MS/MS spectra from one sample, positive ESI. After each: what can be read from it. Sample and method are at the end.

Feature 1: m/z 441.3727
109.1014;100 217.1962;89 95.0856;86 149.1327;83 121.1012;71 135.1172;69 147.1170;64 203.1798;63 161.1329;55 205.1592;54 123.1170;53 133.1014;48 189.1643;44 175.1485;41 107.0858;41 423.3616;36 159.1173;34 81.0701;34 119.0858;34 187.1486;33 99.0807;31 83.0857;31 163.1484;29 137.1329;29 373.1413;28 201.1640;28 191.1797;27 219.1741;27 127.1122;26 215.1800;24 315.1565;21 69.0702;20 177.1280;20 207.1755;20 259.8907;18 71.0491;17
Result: Ion formula C30H49O2+; adduct and structure open. Class: Prenol lipids. (p = 1.00). Eluted at 1318 s.
Fragment ions: 69.0702 C5H9+; 71.0491 C4H7O+; 81.0701 C6H9+; 83.0857 C6H11+; 95.0856 C7H11+; 99.0807 C6H11O+; 107.0858 C8H11+; 109.1014 C8H13+; 119.0858 C9H11+; 121.1012 C9H13+; 123.1170 C9H15+; 127.1122 C8H15O+; 133.1014 C10H13+; 135.1172 C10H15+; 137.1329 C10H17+; 147.1170 C11H15+; 149.1327 C11H17+; 159.1173 C12H15+; 161.1329 C12H17+; 163.1484 C12H19+; 175.1485 C13H19+; 177.1280 C12H17O+; 187.1486 C14H19+; 189.1643 C14H21+; 191.1797 C14H23+; 201.1640 C15H21+; 203.1798 C15H23+; 205.1592 C14H21O+; 207.1755 C14H23O+; 215.1800 C16H23+; 217.1962 C16H25+; 219.1741 C15H23O+; 423.3616 C30H47O+ (loss of H2O)

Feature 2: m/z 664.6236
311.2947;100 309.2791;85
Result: Ion formula C42H82NO4+; adduct and structure open. (p = 0.98). Eluted at 1262 s.
Fragment ions: 309.2791 C20H37O2+; 311.2947 C20H39O2+

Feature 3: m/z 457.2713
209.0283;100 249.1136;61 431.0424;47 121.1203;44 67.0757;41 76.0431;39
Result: Not annotated. Eluted at 1376 s.

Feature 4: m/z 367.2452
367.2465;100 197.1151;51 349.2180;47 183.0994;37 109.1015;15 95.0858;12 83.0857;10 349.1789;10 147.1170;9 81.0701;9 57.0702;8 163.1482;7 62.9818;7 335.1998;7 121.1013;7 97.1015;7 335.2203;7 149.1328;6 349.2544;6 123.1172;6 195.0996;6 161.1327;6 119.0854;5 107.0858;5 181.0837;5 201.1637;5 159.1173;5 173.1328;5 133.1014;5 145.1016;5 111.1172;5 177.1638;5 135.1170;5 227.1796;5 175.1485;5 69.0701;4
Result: Likely formula C19H36O5 ([M+Na]+, ion C19H36NaO5+). (p = 0.90). Eluted at 1180 s.
Fragment ions: 57.0702 C4H9+; 69.0701 C5H9+; 81.0701 C6H9+; 83.0857 C6H11+; 95.0858 C7H11+; 97.1015 C7H13+; 107.0858 C8H11+; 109.1015 C8H13+; 111.1172 C8H15+; 119.0854 C9H11+; 121.1013 C9H13+; 123.1172 C9H15+; 133.1014 C10H13+; 135.1170 C10H15+; 145.1016 C11H13+; 147.1170 C11H15+; 149.1328 C11H17+; 159.1173 C12H15+; 161.1327 C12H17+; 163.1482 C12H19+; 173.1328 C13H17+; 175.1485 C13H19+; 177.1638 C13H21+; 181.0837 C8H14NaO3+; 183.0994 C8H16NaO3+; 195.0996 C9H16NaO3+; 197.1151 C9H18NaO3+; 201.1637 C15H21+; 227.1796 C17H23+; 335.2203 C18H32NaO4+ (loss of CH4O); 367.2465 precursor

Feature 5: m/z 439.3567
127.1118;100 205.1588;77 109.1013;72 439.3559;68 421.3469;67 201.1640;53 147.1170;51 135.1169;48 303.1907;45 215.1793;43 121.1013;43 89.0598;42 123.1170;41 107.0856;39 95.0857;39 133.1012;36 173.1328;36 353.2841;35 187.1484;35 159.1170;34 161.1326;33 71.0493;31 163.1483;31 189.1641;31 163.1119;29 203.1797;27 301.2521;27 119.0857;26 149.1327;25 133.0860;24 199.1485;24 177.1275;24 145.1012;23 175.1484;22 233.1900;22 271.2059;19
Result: Ion formula C30H47O2+; adduct and structure open. (p = 1.00). Eluted at 1241 s.
Fragment ions: 71.0493 C4H7O+; 95.0857 C7H11+; 107.0856 C8H11+; 109.1013 C8H13+; 119.0857 C9H11+; 121.1013 C9H13+; 123.1170 C9H15+; 127.1118 C8H15O+; 133.1012 C10H13+; 135.1169 C10H15+; 145.1012 C11H13+; 147.1170 C11H15+; 149.1327 C11H17+; 159.1170 C12H15+; 161.1326 C12H17+; 163.1119 C11H15O+; 163.1483 C12H19+; 173.1328 C13H17+; 175.1484 C13H19+; 177.1275 C12H17O+; 187.1484 C14H19+; 189.1641 C14H21+; 199.1485 C15H19+; 201.1640 C15H21+; 203.1797 C15H23+; 205.1588 C14H21O+; 215.1793 C16H23+; 233.1900 C16H25O+; 271.2059 C19H27O+; 301.2521 C21H33O+; 353.2841 C25H37O+ (loss of C5H10O); 421.3469 C30H45O+ (loss of H2O); 439.3559 precursor

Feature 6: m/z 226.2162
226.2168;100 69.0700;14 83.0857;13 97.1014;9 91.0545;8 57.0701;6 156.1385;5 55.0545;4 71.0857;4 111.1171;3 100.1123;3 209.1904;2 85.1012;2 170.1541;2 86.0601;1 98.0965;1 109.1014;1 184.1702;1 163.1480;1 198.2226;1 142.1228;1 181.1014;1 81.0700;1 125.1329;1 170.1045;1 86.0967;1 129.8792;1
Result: Ion formula C14H28NO+; adduct and structure open. (p = 1.00). Eluted at 1181 s.
Fragment ions: 55.0545 C4H7+; 57.0701 C4H9+; 69.0700 C5H9+; 71.0857 C5H11+; 81.0700 C6H9+; 83.0857 C6H11+; 85.1012 C6H13+; 86.0601 C4H8NO+; 86.0967 C5H12N+; 91.0545 C7H7+; 97.1014 C7H13+; 98.0965 C6H12N+; 100.1123 C6H14N+; 109.1014 C8H13+; 111.1171 C8H15+; 125.1329 C9H17+; 142.1228 C8H16NO+ (loss of C6H12); 156.1385 C9H18NO+ (loss of C5H10); 163.1480 C12H19+ (loss of C2H9NO); 170.1541 C10H20NO+ (loss of C4H8); 184.1702 C11H22NO+ (loss of C3H6); 198.2226 C13H28N+ (loss of CO); 209.1904 C14H25O+ (loss of NH3); 226.2168 precursor

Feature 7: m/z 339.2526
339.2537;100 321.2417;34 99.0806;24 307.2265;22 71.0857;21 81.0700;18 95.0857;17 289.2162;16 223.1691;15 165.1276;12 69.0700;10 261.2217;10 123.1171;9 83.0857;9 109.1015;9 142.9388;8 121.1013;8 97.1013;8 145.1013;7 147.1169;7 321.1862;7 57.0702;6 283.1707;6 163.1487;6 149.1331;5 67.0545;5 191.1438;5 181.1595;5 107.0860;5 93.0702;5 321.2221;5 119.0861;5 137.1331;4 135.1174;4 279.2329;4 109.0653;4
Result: Ion formula C20H35O4+; adduct and structure open. (p = 0.99). Eluted at 1206 s.
Fragment ions: 57.0702 C4H9+; 67.0545 C5H7+; 69.0700 C5H9+; 71.0857 C5H11+; 81.0700 C6H9+; 83.0857 C6H11+; 93.0702 C7H9+; 95.0857 C7H11+; 97.1013 C7H13+; 99.0806 C6H11O+; 107.0860 C8H11+; 109.0653 C7H9O+; 109.1015 C8H13+; 119.0861 C9H11+; 121.1013 C9H13+; 123.1171 C9H15+; 135.1174 C10H15+; 137.1331 C10H17+; 145.1013 C11H13+; 147.1169 C11H15+; 149.1331 C11H17+; 163.1487 C12H19+; 165.1276 C11H17O+; 181.1595 C12H21O+; 191.1438 C13H19O+; 223.1691 C14H23O2+; 261.2217 C18H29O+ (loss of C2H6O3); 279.2329 C18H31O2+ (loss of C2H4O2); 289.2162 C19H29O2+ (loss of CH6O2); 307.2265 C19H31O3+ (loss of CH4O); 321.2417 C20H33O3+ (loss of H2O); 339.2537 precursor

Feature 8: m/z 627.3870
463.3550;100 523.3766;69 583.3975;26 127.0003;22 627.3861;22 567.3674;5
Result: Likely formula C35H56O8 ([M+Na]+, ion C35H56NaO8+). Class: Prenol lipids. (p = 1.00). Eluted at 1255 s.
Fragment ions: 127.0003 C3H4NaO4+; 463.3550 C30H48NaO2+; 567.3674 C33H52NaO6+ (loss of C2H4O2); 583.3975 C34H56NaO6+ (loss of CO2); 627.3861 precursor
Structure candidates for C35H56O8 [M+Na]+, most likely first: Papyriferic acid, CC(=O)OC1CC2C3(C)CCC(OC(=O)CC(=O)O)C(C)(C)C3CCC2(C)C2(C)CCC(C3(C)CCC(C(C)(C)O)O3)C12, p=0.48; CC(=O)OC1CC2C3(C)CCC(OC(=O)CC(=O)O)C(C)(C)C3CCC2(C)C2(C)CCC(O)(C(C)(O)CCC=C(C)C)C12, p=0.05; something else, p=0.47

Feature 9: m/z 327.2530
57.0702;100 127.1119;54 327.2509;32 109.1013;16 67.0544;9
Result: Ion formula C19H35O4+; adduct and structure open. (p = 0.99). Eluted at 1398 s.
Fragment ions: 57.0702 C4H9+; 67.0544 C5H7+; 109.1013 C8H13+; 127.1119 C8H15O+; 327.2509 precursor

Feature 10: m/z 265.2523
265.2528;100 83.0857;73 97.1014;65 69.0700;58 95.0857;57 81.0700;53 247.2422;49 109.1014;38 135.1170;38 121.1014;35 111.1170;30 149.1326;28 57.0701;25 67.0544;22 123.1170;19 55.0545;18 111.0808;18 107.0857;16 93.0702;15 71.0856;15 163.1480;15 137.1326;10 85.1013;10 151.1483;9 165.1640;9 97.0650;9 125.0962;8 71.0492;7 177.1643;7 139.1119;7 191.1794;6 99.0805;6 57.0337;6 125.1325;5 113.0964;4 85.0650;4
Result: Ion formula C18H33O+; adduct and structure open. (p = 1.00). Eluted at 1291 s.
Fragment ions: 55.0545 C4H7+; 57.0337 C3H5O+; 57.0701 C4H9+; 67.0544 C5H7+; 69.0700 C5H9+; 71.0492 C4H7O+; 71.0856 C5H11+; 81.0700 C6H9+; 83.0857 C6H11+; 85.0650 C5H9O+; 85.1013 C6H13+; 93.0702 C7H9+; 95.0857 C7H11+; 97.0650 C6H9O+; 97.1014 C7H13+; 99.0805 C6H11O+; 107.0857 C8H11+; 109.1014 C8H13+; 111.0808 C7H11O+; 111.1170 C8H15+; 113.0964 C7H13O+; 121.1014 C9H13+; 123.1170 C9H15+; 125.0962 C8H13O+; 125.1325 C9H17+; 135.1170 C10H15+; 137.1326 C10H17+; 139.1119 C9H15O+; 149.1326 C11H17+; 151.1483 C11H19+; 163.1480 C12H19+; 165.1640 C12H21+; 177.1643 C13H21+ (loss of C5H12O); 191.1794 C14H23+ (loss of C4H10O); 247.2422 C18H31+ (loss of H2O); 265.2528 precursor

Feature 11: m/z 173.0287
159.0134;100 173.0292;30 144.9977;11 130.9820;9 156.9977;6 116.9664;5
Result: Not annotated. Eluted at 1334 s.

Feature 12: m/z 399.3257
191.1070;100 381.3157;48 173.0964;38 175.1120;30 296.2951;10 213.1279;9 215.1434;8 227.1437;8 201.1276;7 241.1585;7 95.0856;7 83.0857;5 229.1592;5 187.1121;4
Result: Likely formula C27H42O2 ([M+H]+, ion C27H43O2+). Class: Steroids and steroid derivatives. (p = 0.88). Eluted at 1350 s.
Fragment ions: 83.0857 C6H11+; 95.0856 C7H11+; 173.0964 C12H13O+; 175.1120 C12H15O+; 187.1121 C13H15O+; 191.1070 C12H15O2+; 201.1276 C14H17O+; 213.1279 C15H17O+; 215.1434 C15H19O+; 227.1437 C16H19O+; 229.1592 C16H21O+; 241.1585 C17H21O+; 381.3157 C27H41O+ (loss of H2O)
Structure candidates for C27H42O2 [M+H]+, most likely first: CC(C)CCCC(C)C1CCC2C3=C(CCC21C)C1(C)CCC(O)CC1=CC3=O, p=0.44; CC1=C(C=CC2=CCCC3(C)C2CCC3C(C)CCCC(C)C)CC(O)CC1=O, p=0.06; something else, p=0.50

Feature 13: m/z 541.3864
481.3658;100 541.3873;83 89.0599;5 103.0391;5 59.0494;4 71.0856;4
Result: Likely formula C32H54O5 ([M+Na]+, ion C32H54NaO5+). (p = 0.94). Eluted at 1236 s.
Fragment ions: 59.0494 C3H7O+; 71.0856 C5H11+; 103.0391 C4H7O3+; 481.3658 C30H50NaO3+ (loss of C2H4O2); 541.3873 precursor

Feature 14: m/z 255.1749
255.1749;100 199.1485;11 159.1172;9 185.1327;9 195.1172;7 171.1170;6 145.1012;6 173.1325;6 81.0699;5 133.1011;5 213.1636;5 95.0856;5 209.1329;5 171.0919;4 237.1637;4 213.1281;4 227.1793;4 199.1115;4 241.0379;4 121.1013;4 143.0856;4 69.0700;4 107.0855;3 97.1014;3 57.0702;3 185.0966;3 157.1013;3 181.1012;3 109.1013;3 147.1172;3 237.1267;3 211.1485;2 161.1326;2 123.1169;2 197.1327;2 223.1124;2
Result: Ion formula C18H23O+; adduct and structure open. (p = 0.99). Eluted at 1198 s.
Fragment ions: 57.0702 C4H9+; 69.0700 C5H9+; 81.0699 C6H9+; 95.0856 C7H11+; 97.1014 C7H13+; 107.0855 C8H11+; 109.1013 C8H13+; 121.1013 C9H13+; 123.1169 C9H15+; 133.1011 C10H13+; 143.0856 C11H11+; 145.1012 C11H13+; 147.1172 C11H15+; 157.1013 C12H13+ (loss of C6H10O); 159.1172 C12H15+ (loss of C6H8O); 161.1326 C12H17+ (loss of C6H6O); 171.1170 C13H15+ (loss of C5H8O); 173.1325 C13H17+ (loss of C5H6O); 181.1012 C14H13+ (loss of C4H10O); 185.0966 C13H13O+ (loss of C5H10); 185.1327 C14H17+ (loss of C4H6O); 195.1172 C15H15+ (loss of C3H8O); 197.1327 C15H17+ (loss of C3H6O); 199.1115 C14H15O+ (loss of C4H8); 199.1485 C15H19+ (loss of C3H4O); 209.1329 C16H17+ (loss of C2H6O); 211.1485 C16H19+ (loss of C2H4O); 213.1281 C15H17O+ (loss of C3H6); 213.1636 C16H21+ (loss of C2H2O); 227.1793 C17H23+ (loss of CO); 237.1637 C18H21+ (loss of H2O); 255.1749 precursor

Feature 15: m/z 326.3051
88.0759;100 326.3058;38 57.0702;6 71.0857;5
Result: Ion formula C20H40NO2+; adduct and structure open. (p = 1.00). Eluted at 1321 s.
Fragment ions: 57.0702 C4H9+; 71.0857 C5H11+; 88.0759 C4H10NO+; 326.3058 precursor

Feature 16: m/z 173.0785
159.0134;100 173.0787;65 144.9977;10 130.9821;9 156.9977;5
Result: Unassigned. Eluted at 1388 s.

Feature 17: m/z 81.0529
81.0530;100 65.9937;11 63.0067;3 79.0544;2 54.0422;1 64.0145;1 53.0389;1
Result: No confident match or formula. Eluted at 1352 s.

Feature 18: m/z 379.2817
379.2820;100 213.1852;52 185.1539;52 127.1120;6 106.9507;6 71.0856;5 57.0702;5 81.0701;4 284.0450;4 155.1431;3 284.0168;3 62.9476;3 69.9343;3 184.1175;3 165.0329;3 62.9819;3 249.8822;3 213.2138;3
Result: Likely formula C21H40O4 ([M+Na]+, ion C21H40NaO4+). Class: Fatty Acyls. (p = 0.95). Eluted at 1347 s.
Fragment ions: 57.0702 C4H9+; 71.0856 C5H11+; 81.0701 C6H9+; 127.1120 C8H15O+; 155.1431 C10H19O+; 185.1539 C11H21O2+; 213.1852 C13H25O2+; 379.2820 precursor
Structure candidates for C21H40O4 [M+Na]+, most likely first: 3-octanoyloxypropyl decanoate, CCCCCCCCCC(=O)OCCCOC(=O)CCCCCCC, p=0.45; 1-octanoyloxypropan-2-yl decanoate, CCCCCCCCCC(=O)OC(C)COC(=O)CCCCCCC, p=0.21; 2-octanoyloxypropyl decanoate, CCCCCCCCCC(=O)OCC(C)OC(=O)CCCCCCC, p=0.12; something else, p=0.22

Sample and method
Mass spectrometer: Q Exactive HF
Sample: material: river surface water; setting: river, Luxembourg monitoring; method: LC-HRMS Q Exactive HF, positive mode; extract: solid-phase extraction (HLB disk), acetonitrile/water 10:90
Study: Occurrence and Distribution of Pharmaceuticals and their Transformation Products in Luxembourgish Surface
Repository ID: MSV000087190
